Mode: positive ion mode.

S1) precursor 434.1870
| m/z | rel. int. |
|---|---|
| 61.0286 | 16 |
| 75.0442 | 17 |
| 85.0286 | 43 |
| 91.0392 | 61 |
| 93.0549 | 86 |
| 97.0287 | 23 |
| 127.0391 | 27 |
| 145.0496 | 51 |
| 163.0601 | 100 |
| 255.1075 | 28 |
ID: C15H32NO13+; most likely C15H28O13 as [M+NH4]+. No structure assigned. Retention time: 0.9 min.
Possible structures for C15H28O13 [M+NH4]+ (probability): OCC(O)COC1OC(COC2OC(CO)C(O)C(O)C2O)C(O)C(O)C1O, p=0.09; OCC1OC(OCC(O)COC2OC(CO)C(O)C(O)C2O)C(O)C(O)C1O, p=0.05; 2-(D-glucopyranosyloxy)-3-hydroxypropyl D-galactopyranoside, OCC(COC1OC(CO)C(O)C(O)C1O)OC1OC(CO)C(O)C(O)C1O, p=0.04; something else, p=0.82
Peak assignments: 61.0286 = C2H5O2+; 75.0442 = C3H7O2+; 85.0286 = C4H5O2+; 91.0392 = C3H7O3+; 93.0549 = C3H9O3+; 97.0287 = C5H5O2+; 127.0391 = C6H7O3+; 145.0496 = C6H9O4+; 163.0601 = C6H11O5+; 255.1075 = C9H19O8+

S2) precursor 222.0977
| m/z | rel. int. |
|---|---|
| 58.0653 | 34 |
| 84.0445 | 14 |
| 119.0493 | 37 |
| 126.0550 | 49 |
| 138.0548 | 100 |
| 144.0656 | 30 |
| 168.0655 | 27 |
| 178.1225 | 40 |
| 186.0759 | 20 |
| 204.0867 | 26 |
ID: Putatively N-acetylglucosamine (C8H15NO6, [M+H]+): CC(O)=NC1C(O)OC(CO)C(O)C1O. Retention time: 0.9 min.
Peak assignments: 58.0653 = C3H8N+; 84.0445 = C4H6NO+; 126.0550 = C6H8NO2+; 138.0548 = C7H8NO2+; 144.0656 = C6H10NO3+; 168.0655 = C8H10NO3+; 186.0759 = C8H12NO4+; 204.0867 = C8H14NO5+

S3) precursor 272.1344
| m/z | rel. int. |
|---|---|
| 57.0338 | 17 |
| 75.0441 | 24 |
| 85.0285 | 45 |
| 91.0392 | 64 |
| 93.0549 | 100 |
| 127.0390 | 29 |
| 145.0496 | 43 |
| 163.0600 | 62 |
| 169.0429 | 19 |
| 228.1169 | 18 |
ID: C9H22NO8+; most likely C9H18O8 as [M+NH4]+. No structure assigned. Retention time: 0.9 min.
Possible structures for C9H18O8 [M+NH4]+ (probability): 2-(alpha-galactosyl)glycerol, OCC(CO)OC1OC(CO)C(O)C(O)C1O, p=0.18; OCC(O)COC1OC(CO)C(O)C(O)C1O, p=0.08; something else, p=0.74
Peak assignments: 57.0338 = C3H5O+; 75.0441 = C3H7O2+; 85.0285 = C4H5O2+; 91.0392 = C3H7O3+; 93.0549 = C3H9O3+; 127.0390 = C6H7O3+; 145.0496 = C6H9O4+; 163.0600 = C6H11O5+

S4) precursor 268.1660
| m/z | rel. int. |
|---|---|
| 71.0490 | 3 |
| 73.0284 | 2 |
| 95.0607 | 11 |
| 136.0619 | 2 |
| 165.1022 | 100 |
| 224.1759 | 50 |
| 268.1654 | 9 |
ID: Ion formula probably C13H22N3O3+. This ion alone may not settle the call. Retention time: 0.9 min.
Peak assignments: 95.0607 = C5H7N2+; 165.1022 = C9H13N2O+; 224.1759 = C12H22N3O+; 268.1654 = C13H22N3O3+ (precursor)

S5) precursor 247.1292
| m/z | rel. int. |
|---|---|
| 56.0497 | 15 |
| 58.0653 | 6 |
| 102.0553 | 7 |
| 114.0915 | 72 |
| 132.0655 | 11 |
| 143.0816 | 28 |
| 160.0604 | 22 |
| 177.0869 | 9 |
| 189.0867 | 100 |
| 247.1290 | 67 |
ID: C10H19N2O5+; most likely C10H18N2O5 as [M+H]+. No structure assigned. Retention time: 1.0 min.
Peak assignments: 56.0497 = C3H6N+; 58.0653 = C3H8N+; 102.0553 = C4H8NO2+; 114.0915 = C6H12NO+; 132.0655 = C5H10NO3+; 143.0816 = C6H11N2O2+; 160.0604 = C6H10NO4+; 177.0869 = C6H13N2O4+; 189.0867 = C7H13N2O4+; 247.1290 = C10H19N2O5+ (precursor)

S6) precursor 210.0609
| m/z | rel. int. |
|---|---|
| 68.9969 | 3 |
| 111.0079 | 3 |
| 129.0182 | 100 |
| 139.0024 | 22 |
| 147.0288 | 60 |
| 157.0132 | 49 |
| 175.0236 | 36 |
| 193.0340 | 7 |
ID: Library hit: Citric acid; C6H8O7; [M+NH4]+; O=C(O)CC(O)(CC(=O)O)C(=O)O. Retention time: 1.1 min.
Peak assignments: 68.9969 = C3HO2+; 111.0079 = C5H3O3+; 129.0182 = C5H5O4+; 147.0288 = C5H7O5+; 157.0132 = C6H5O5+; 175.0236 = C6H7O6+; 193.0340 = C6H9O7+

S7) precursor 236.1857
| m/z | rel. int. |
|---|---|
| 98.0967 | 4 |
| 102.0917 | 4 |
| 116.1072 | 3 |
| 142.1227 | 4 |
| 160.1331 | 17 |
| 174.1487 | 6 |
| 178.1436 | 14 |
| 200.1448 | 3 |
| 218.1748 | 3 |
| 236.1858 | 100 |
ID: Composition C11H26NO4+; not identified further. Retention time: 1.1 min.
Peak assignments: 98.0967 = C6H12N+; 102.0917 = C5H12NO+; 116.1072 = C6H14NO+; 142.1227 = C8H16NO+; 160.1331 = C8H18NO2+; 174.1487 = C9H20NO2+; 178.1436 = C8H20NO3+; 218.1748 = C11H24NO3+; 236.1858 = C11H26NO4+ (precursor)

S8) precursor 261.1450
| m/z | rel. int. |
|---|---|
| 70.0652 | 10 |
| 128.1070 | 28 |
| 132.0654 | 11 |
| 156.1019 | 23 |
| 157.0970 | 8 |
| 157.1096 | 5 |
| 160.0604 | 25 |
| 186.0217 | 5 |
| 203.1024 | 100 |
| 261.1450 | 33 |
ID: C11H21N2O5+; most likely C11H20N2O5 as [M+H]+. No structure assigned. Retention time: 1.4 min.
Possible structures for C11H20N2O5 [M+H]+ (probability): CC(=O)CC(C)NCCN(CC(=O)O)CC(=O)O (in silico), p=0.14; something else, p=0.86
Peak assignments: 70.0652 = C4H8N+; 128.1070 = C7H14NO+; 132.0654 = C5H10NO3+; 156.1019 = C8H14NO2+; 157.0970 = C7H13N2O2+; 160.0604 = C6H10NO4+; 203.1024 = C8H15N2O4+; 261.1450 = C11H21N2O5+ (precursor)

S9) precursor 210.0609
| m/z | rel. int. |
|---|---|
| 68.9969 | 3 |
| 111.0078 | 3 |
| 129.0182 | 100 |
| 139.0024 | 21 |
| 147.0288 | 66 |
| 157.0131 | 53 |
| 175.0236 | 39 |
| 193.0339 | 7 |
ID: [M+NH4]+, C6H8O7, O=C(O)CC(O)(CC(=O)O)C(=O)O, Citric acid [level 2]. Retention time: 1.5 min.
Peak assignments: 68.9969 = C3HO2+; 111.0078 = C5H3O3+; 129.0182 = C5H5O4+; 147.0288 = C5H7O5+; 157.0131 = C6H5O5+; 175.0236 = C6H7O6+; 193.0339 = C6H9O7+

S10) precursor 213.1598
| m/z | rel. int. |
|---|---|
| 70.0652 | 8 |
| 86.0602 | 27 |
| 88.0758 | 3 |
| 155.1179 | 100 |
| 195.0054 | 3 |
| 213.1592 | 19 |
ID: C11H21N2O2+; most likely C11H20N2O2 as [M+H]+. No structure assigned. Retention time: 1.6 min.
Possible structures for C11H20N2O2 [M+H]+ (probability): N-ethyl-N-methyl-2-(2-oxopropyl)pyrrolidine-1-carboxamide, CCN(C)C(=O)N1CCCC1CC(C)=O, p=0.15; N-methyl-3-[2-(2-oxopropyl)pyrrolidin-1-yl]propanamide, CNC(=O)CCN1CCCC1CC(C)=O, p=0.04; something else, p=0.81
Peak assignments: 70.0652 = C4H8N+; 86.0602 = C4H8NO+; 155.1179 = C8H15N2O+; 213.1592 = C11H21N2O2+ (precursor)

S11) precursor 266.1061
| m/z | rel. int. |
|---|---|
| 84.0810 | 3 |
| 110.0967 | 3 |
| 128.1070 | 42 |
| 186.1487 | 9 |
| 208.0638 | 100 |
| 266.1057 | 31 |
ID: C10H20NO5S+; most likely C10H19NO5S as [M+H]+. No structure assigned. Retention time: 1.7 min.
Peak assignments: 128.1070 = C7H14NO+; 186.1487 = C10H20NO2+; 208.0638 = C7H14NO4S+; 266.1057 = C10H20NO5S+ (precursor)

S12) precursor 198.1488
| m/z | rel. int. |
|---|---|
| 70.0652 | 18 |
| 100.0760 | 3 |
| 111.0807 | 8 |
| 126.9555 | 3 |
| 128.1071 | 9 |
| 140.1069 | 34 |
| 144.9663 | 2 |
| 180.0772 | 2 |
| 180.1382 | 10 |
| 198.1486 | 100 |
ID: Composition C11H20NO2+; not identified further. Retention time: 1.7 min.
Peak assignments: 70.0652 = C4H8N+; 100.0760 = C5H10NO+; 111.0807 = C7H11O+; 128.1071 = C7H14NO+; 140.1069 = C8H14NO+; 180.1382 = C11H18NO+; 198.1486 = C11H20NO2+ (precursor)

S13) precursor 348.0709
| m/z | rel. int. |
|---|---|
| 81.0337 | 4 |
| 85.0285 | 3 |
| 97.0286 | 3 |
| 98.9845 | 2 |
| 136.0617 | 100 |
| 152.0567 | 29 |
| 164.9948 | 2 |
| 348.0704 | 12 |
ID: Neutral formula C10H14N5O7P ([M+H]+); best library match 3'-AMP, SMILES Nc1ncnc2c1ncn2C1OC(CO)C(OP(=O)(O)O)C1O. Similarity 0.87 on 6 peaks. Retention time: 1.8 min.
Peak assignments: 85.0285 = C4H5O2+; 97.0286 = C5H5O2+; 98.9845 = H4O4P+; 136.0617 = C5H6N5+ protonated adenine; 164.9948 = C4H6O5P+; 348.0704 = C10H15N5O7P+ (precursor)

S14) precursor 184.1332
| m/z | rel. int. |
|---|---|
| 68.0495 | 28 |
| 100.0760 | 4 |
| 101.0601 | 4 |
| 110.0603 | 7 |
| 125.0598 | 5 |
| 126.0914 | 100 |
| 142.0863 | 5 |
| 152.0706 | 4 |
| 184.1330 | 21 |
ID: Composition C10H18NO2+; not identified further. Retention time: 1.9 min.
Peak assignments: 68.0495 = C4H6N+; 101.0601 = C5H9O2+; 110.0603 = C6H8NO+; 125.0598 = C7H9O2+; 126.0914 = C7H12NO+; 142.0863 = C7H12NO2+; 184.1330 = C10H18NO2+ (precursor)

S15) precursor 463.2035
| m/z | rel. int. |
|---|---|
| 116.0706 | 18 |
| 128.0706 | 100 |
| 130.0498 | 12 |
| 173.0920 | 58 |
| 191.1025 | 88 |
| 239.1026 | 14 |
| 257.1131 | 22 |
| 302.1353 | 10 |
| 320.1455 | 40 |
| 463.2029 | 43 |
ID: C18H31N4O10+; most likely C18H30N4O10 as [M+H]+. No structure assigned. Retention time: 1.9 min.
Possible structures for C18H30N4O10 [M+H]+ (probability): CC(O)C(=O)NC(C)C(=O)NC(CCC(=O)NC(CCCC(N)C(=O)O)C(=O)O)C(=O)O (in silico), p=0.22; something else, p=0.78
Peak assignments: 116.0706 = C5H10NO2+; 128.0706 = C6H10NO2+; 130.0498 = C5H8NO3+; 173.0920 = C7H13N2O3+; 191.1025 = C7H15N2O4+; 239.1026 = C11H15N2O4+; 257.1131 = C11H17N2O5+; 302.1353 = C12H20N3O6+; 320.1455 = C12H22N3O7+; 463.2029 = C18H31N4O10+ (precursor)

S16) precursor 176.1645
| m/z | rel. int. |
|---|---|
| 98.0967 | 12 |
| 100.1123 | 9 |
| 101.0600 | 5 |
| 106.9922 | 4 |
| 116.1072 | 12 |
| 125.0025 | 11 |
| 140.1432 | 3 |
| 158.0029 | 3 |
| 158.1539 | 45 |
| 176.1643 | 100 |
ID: C9H22NO2+; most likely C9H21NO2 as [M+H]+. No structure assigned. Retention time: 2.0 min.
Possible structures for C9H21NO2 [M+H]+ (probability): 1-[2-hydroxypropyl(propyl)amino]propan-2-ol, CCCN(CC(C)O)CC(C)O, p=0.13; something else, p=0.87
Peak assignments: 98.0967 = C6H12N+; 100.1123 = C6H14N+; 116.1072 = C6H14NO+; 140.1432 = C9H18N+; 158.1539 = C9H20NO+; 176.1643 = C9H22NO2+ (precursor)

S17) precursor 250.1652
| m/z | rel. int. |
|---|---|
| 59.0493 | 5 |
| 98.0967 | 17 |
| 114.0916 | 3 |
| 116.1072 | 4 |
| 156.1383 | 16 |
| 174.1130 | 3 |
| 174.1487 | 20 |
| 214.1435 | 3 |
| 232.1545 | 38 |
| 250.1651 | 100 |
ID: C11H24NO5+; most likely C11H23NO5 as [M+H]+. No structure assigned. Retention time: 2.1 min.
Peak assignments: 59.0493 = C3H7O+; 98.0967 = C6H12N+; 114.0916 = C6H12NO+; 116.1072 = C6H14NO+; 156.1383 = C9H18NO+; 174.1130 = C8H16NO3+; 174.1487 = C9H20NO2+; 214.1435 = C11H20NO3+; 232.1545 = C11H22NO4+; 250.1651 = C11H24NO5+ (precursor)

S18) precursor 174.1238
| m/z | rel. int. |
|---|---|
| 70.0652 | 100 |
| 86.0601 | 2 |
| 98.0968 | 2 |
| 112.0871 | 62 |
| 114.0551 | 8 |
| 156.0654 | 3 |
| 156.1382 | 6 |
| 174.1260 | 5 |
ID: C7H16N3O2+; most likely C7H15N3O2 as [M+H]+. No structure assigned. Retention time: 2.1 min.
Possible structures for C7H15N3O2 [M+H]+ (probability): NIO, CC(=N)NCCCC(N)C(=O)O, p=0.45; something else, p=0.55
Peak assignments: 70.0652 = C4H8N+; 112.0871 = C5H10N3+; 114.0551 = C5H8NO2+

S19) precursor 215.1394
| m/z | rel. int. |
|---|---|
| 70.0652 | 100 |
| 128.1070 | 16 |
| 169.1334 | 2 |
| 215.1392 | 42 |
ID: C10H19N2O3+; most likely C10H18N2O3 as [M+H]+. No structure assigned. Class: Carboxylic acids and derivatives. Retention time: 2.1 min.
Possible structures for C10H18N2O3 [M+H]+ (probability): H-Pro-Val-OH, CC(C)C(NC(=O)C1CCCN1)C(=O)O, p=0.42; 3-methyl-2-[[2-(prop-2-enylamino)acetyl]amino]butanoic acid, C=CCNCC(=O)NC(C(=O)O)C(C)C, p=0.03; something else, p=0.55
Peak assignments: 70.0652 = C4H8N+; 128.1070 = C7H14NO+; 215.1392 = C10H19N2O3+ (precursor)

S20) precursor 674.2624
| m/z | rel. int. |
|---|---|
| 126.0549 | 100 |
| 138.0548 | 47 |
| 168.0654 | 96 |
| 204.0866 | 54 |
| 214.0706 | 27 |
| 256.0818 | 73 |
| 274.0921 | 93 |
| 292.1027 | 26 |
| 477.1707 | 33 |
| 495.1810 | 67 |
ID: Composition C25H44N3O18+; not identified further. Retention time: 2.1 min.
Peak assignments: 126.0549 = C6H8NO2+; 138.0548 = C7H8NO2+; 168.0654 = C8H10NO3+; 204.0866 = C8H14NO5+; 214.0706 = C9H12NO5+; 256.0818 = C11H14NO6+; 274.0921 = C11H16NO7+; 292.1027 = C11H18NO8+; 477.1707 = C19H29N2O12+; 495.1810 = C19H31N2O13+

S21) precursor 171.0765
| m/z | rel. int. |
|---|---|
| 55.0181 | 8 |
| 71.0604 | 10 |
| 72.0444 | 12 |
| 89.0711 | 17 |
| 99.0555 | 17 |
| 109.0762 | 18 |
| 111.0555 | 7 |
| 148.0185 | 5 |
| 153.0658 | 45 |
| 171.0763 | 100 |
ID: Composition C7H11N2O3+; not identified further. Retention time: 2.1 min.
Peak assignments: 55.0181 = C3H3O+; 71.0604 = C3H7N2+; 72.0444 = C3H6NO+; 89.0711 = C3H9N2O+; 99.0555 = C4H7N2O+; 109.0762 = C6H9N2+; 111.0555 = C5H7N2O+; 153.0658 = C7H9N2O2+; 171.0763 = C7H11N2O3+ (precursor)

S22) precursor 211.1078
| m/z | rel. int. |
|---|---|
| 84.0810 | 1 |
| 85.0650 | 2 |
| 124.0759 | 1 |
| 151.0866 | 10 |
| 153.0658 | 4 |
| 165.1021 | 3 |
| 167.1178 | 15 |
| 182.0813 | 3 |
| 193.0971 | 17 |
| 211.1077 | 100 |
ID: C10H15N2O3+; most likely C10H14N2O3 as [M+H]+. No structure assigned. Retention time: 2.1 min.
Peak assignments: 84.0810 = C5H10N+; 85.0650 = C5H9O+; 124.0759 = C7H10NO+; 151.0866 = C8H11N2O+; 153.0658 = C7H9N2O2+; 165.1021 = C9H13N2O+; 167.1178 = C9H15N2O+; 182.0813 = C9H12NO3+; 193.0971 = C10H13N2O2+; 211.1077 = C10H15N2O3+ (precursor)

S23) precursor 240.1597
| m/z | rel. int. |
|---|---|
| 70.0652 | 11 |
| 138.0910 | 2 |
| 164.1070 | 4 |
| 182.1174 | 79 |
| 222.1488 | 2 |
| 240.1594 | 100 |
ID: Composition C13H22NO3+; not identified further. Retention time: 2.2 min.
Peak assignments: 70.0652 = C4H8N+; 164.1070 = C10H14NO+; 182.1174 = C10H16NO2+; 240.1594 = C13H22NO3+ (precursor)

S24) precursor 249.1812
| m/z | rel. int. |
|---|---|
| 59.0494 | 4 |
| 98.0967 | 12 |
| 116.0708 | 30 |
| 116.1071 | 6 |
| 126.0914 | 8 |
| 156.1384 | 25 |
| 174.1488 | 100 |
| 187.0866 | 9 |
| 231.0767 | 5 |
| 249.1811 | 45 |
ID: C11H25N2O4+; most likely C11H24N2O4 as [M+H]+. No structure assigned. Retention time: 2.2 min.
Peak assignments: 59.0494 = C3H7O+; 98.0967 = C6H12N+; 116.0708 = C5H10NO2+; 116.1071 = C6H14NO+; 126.0914 = C7H12NO+; 156.1384 = C9H18NO+; 174.1488 = C9H20NO2+; 249.1811 = C11H25N2O4+ (precursor)

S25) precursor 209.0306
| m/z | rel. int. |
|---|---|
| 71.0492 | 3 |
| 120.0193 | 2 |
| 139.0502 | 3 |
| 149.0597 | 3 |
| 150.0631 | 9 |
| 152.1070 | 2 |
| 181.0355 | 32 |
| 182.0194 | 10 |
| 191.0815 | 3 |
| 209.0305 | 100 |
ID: Composition C7H5N4O4+; not identified further. May be an in-source fragment. Retention time: 2.2 min.
Peak assignments: 181.0355 = C6H5N4O3+; 182.0194 = C6H4N3O4+; 209.0305 = C7H5N4O4+ (precursor)

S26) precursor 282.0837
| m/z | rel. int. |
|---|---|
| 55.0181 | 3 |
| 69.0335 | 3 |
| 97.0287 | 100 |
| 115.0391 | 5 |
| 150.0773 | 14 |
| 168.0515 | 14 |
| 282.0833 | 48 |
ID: C10H12N5O5+; most likely C10H11N5O5 as [M+H]+. No structure assigned. Retention time: 2.2 min.
Possible structures (probability): Nc1nc2c(nc3n2C2OC(CO3)C(O)C2O)c(=O)[nH]1 as [M+H]+, p=0.17; 8-hydroxyguanosine, Nc1nc2c([nH]c(=O)n2C2OC(CO)C(O)C2O)c(=O)[nH]1 as [M+H-H2O]+, p=0.14; something else, p=0.69
Peak assignments: 97.0287 = C5H5O2+; 115.0391 = C5H7O3+; 150.0773 = C6H8N5+; 168.0515 = C5H6N5O2+; 282.0833 = C10H12N5O5+ (precursor)

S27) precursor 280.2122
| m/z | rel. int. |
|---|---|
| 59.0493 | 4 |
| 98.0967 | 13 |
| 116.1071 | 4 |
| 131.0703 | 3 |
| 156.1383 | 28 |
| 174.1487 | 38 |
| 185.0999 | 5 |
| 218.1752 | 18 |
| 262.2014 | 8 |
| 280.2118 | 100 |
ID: Composition C13H30NO5+; not identified further. Retention time: 2.3 min.
Peak assignments: 59.0493 = C3H7O+; 98.0967 = C6H12N+; 116.1071 = C6H14NO+; 131.0703 = C6H11O3+; 174.1487 = C9H20NO2+; 218.1752 = C11H24NO3+; 262.2014 = C13H28NO4+; 280.2118 = C13H30NO5+ (precursor)

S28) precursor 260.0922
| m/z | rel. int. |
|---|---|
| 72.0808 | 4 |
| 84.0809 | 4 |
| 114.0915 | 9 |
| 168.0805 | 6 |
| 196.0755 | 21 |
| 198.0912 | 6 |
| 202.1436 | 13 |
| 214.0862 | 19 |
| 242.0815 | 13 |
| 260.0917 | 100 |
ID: C14H14NO4+; most likely C14H13NO4 as [M+H]+. No structure assigned. Retention time: 2.3 min.
Possible structures for C14H13NO4 [M+H]+ (probability): O=C(O)c1cccc2c1NC(C(=O)O)C1CC=CC21, p=0.11; something else, p=0.89
Peak assignments: 168.0805 = C12H10N+; 196.0755 = C13H10NO+; 198.0912 = C13H12NO+; 214.0862 = C13H12NO2+; 242.0815 = C14H12NO3+; 260.0917 = C14H14NO4+ (precursor)

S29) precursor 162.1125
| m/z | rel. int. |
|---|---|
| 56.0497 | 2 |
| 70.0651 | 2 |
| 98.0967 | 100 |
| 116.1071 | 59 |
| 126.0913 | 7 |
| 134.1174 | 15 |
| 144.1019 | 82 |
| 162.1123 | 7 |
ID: Composition C7H16NO3+; not identified further. Class: Carboxylic acids and derivatives. Retention time: 2.3 min.
Peak assignments: 98.0967 = C6H12N+; 116.1071 = C6H14NO+; 126.0913 = C7H12NO+; 134.1174 = C6H16NO2+; 144.1019 = C7H14NO2+; 162.1123 = C7H16NO3+ (precursor)

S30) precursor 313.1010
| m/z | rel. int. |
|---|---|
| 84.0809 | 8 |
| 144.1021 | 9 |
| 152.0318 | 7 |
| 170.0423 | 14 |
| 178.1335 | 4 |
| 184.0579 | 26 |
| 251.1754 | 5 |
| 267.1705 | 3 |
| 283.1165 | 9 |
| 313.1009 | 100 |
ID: C11H18N2NaO7+; most likely C11H18N2O7 as [M+Na]+. No structure assigned. Retention time: 2.3 min.
Peak assignments: 84.0809 = C5H10N+; 144.1021 = C7H14NO2+; 152.0318 = C5H7NNaO3+; 170.0423 = C5H9NNaO4+; 184.0579 = C6H11NNaO4+; 313.1009 = C11H18N2NaO7+ (precursor)

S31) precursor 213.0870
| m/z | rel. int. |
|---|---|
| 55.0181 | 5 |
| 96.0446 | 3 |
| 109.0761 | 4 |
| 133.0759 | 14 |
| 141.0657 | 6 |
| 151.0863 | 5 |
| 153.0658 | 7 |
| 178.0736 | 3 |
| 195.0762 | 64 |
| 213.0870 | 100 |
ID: Composition C9H13N2O4+; not identified further. Retention time: 2.4 min.
Peak assignments: 55.0181 = C3H3O+; 96.0446 = C5H6NO+; 109.0761 = C6H9N2+; 133.0759 = C8H9N2+; 141.0657 = C6H9N2O2+; 151.0863 = C8H11N2O+; 153.0658 = C7H9N2O2+; 195.0762 = C9H11N2O3+; 213.0870 = C9H13N2O4+ (precursor)

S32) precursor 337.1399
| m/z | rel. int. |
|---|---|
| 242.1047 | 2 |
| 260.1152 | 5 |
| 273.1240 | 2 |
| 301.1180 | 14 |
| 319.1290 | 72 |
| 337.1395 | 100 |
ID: C16H21N2O6+; most likely C16H20N2O6 as [M+H]+. No structure assigned. Retention time: 2.5 min.
Peak assignments: 301.1180 = C16H17N2O4+; 319.1290 = C16H19N2O5+; 337.1395 = C16H21N2O6+ (precursor)

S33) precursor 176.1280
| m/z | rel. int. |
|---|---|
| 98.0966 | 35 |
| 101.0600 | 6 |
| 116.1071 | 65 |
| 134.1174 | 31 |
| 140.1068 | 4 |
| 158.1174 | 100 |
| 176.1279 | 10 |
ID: C8H18NO3+; most likely C8H17NO3 as [M+H]+. No structure assigned. Retention time: 2.5 min.
Possible structures for C8H17NO3 [M+H]+ (probability): N,N-bis(2-hydroxypropyl)acetamide, CC(=O)N(CC(C)O)CC(C)O, p=0.12; something else, p=0.88
Peak assignments: 98.0966 = C6H12N+; 101.0600 = C5H9O2+; 116.1071 = C6H14NO+; 134.1174 = C6H16NO2+; 158.1174 = C8H16NO2+; 176.1279 = C8H18NO3+ (precursor)

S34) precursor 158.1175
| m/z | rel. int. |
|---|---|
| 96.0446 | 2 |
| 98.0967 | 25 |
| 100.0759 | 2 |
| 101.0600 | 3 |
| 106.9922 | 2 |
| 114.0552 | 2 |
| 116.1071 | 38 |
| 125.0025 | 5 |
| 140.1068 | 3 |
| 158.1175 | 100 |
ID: Composition C8H16NO2+; not identified further. Retention time: 2.5 min.
Possible structures for C8H15NO2 [M+H]+ (probability): 1-[(2S,6R)-2,6-dimethylmorpholin-4-yl]ethanone, CC(=O)N1CC(C)OC(C)C1, p=0.27; something else, p=0.73
Peak assignments: 96.0446 = C5H6NO+; 98.0967 = C6H12N+; 100.0759 = C5H10NO+; 101.0600 = C5H9O2+; 114.0552 = C5H8NO2+; 116.1071 = C6H14NO+; 140.1068 = C8H14NO+; 158.1175 = C8H16NO2+ (precursor)

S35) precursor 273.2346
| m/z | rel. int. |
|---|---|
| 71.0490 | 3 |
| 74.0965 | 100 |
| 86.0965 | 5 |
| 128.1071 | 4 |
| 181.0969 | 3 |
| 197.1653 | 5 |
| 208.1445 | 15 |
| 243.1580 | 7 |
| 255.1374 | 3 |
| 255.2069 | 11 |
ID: Unknown. Retention time: 2.5 min.

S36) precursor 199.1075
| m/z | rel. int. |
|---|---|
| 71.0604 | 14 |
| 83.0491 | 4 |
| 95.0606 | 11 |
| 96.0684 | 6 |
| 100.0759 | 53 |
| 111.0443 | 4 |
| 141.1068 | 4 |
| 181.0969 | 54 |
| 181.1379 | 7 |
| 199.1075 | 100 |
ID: Ion formula probably C9H15N2O3+. Retention time: 2.5 min.
Peak assignments: 71.0604 = C3H7N2+; 83.0491 = C5H7O+; 95.0606 = C5H7N2+; 100.0759 = C5H10NO+; 111.0443 = C6H7O2+; 181.0969 = C9H13N2O2+; 199.1075 = C9H15N2O3+ (precursor)

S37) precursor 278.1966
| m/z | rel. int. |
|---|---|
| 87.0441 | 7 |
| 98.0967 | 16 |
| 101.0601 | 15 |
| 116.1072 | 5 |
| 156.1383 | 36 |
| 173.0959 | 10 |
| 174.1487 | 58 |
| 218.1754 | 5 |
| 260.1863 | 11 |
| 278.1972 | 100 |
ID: Ion formula probably C13H28NO5+. Retention time: 2.5 min.
Peak assignments: 87.0441 = C4H7O2+; 98.0967 = C6H12N+; 101.0601 = C5H9O2+; 116.1072 = C6H14NO+; 156.1383 = C9H18NO+; 174.1487 = C9H20NO2+; 218.1754 = C11H24NO3+; 260.1863 = C13H26NO4+; 278.1972 = C13H28NO5+ (precursor)

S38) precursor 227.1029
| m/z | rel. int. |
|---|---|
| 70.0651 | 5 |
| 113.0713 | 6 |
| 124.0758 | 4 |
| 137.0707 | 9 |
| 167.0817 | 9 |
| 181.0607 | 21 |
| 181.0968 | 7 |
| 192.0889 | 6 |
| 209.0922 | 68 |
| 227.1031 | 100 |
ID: C10H15N2O4+; most likely C10H14N2O4 as [M+H]+. No structure assigned. Retention time: 2.6 min.
Peak assignments: 70.0651 = C4H8N+; 113.0713 = C5H9N2O+; 124.0758 = C7H10NO+; 137.0707 = C7H9N2O+; 167.0817 = C8H11N2O2+; 181.0607 = C8H9N2O3+; 181.0968 = C9H13N2O2+; 209.0922 = C10H13N2O3+; 227.1031 = C10H15N2O4+ (precursor)

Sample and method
Source given for the study: Cyanobacteria
Acquired on: Q Exactive
Study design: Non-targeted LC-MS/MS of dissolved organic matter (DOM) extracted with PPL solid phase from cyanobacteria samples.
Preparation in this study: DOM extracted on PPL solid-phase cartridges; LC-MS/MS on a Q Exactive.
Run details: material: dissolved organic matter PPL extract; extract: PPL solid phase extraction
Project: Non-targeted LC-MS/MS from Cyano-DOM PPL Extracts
